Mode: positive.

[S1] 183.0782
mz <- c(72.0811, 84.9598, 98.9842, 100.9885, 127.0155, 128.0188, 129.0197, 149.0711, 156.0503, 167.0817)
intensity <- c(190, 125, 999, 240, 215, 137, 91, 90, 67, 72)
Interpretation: Ion C6H16O4P+, likely [M+H]+ of C6H15O4P; structure open. (p = 1.00). RT 153 s.
Chance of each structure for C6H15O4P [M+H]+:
Triethyl phosphate, CCOP(=O)(OCC)OCC, p=18%
not listed, p=82%
Peaks:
98.9842 H4O4P+ loss of C6H12
127.0155 C2H8O4P+ loss of C4H8

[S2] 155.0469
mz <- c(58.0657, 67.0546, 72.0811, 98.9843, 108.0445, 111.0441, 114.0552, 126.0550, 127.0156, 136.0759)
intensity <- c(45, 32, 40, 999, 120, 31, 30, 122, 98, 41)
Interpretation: The ion is C4H12O4P+. Possibly formed in the source. (p = 0.96). RT 149 s.
Peaks:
98.9843 H4O4P+ loss of C4H8
127.0156 C2H8O4P+ loss of C2H4

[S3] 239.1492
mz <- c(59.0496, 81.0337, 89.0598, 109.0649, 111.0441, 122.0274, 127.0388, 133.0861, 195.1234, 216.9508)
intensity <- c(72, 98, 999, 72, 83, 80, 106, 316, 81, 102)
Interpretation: Best structure, with high confidence: pentaethylene glycol, OCCOCCOCCOCCOCCO (C10H22O6, [M+H]+). (p = 0.95). RT 50 s.
Chance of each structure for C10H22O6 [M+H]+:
pentaethylene glycol, OCCOCCOCCOCCOCCO, p=95%
not listed, p=5%
Peaks:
59.0496 C3H7O+ loss of C7H16O5
81.0337 C5H5O+ loss of C5H18O5
89.0598 C4H9O2+ from *CCOCCO
109.0649 C7H9O+ loss of C3H14O5
111.0441 C6H7O2+ loss of C4H16O4
127.0388 C6H7O3+ loss of C4H16O3
133.0861 C6H13O3+ from *CCOCCOCCO
195.1234 C8H19O5+ loss of C2H4O

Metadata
Organism: Homo sapiens
MS platform: Q Exactive
Study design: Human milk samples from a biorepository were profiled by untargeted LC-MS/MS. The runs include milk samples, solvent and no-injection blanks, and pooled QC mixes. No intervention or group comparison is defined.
Material: human milk
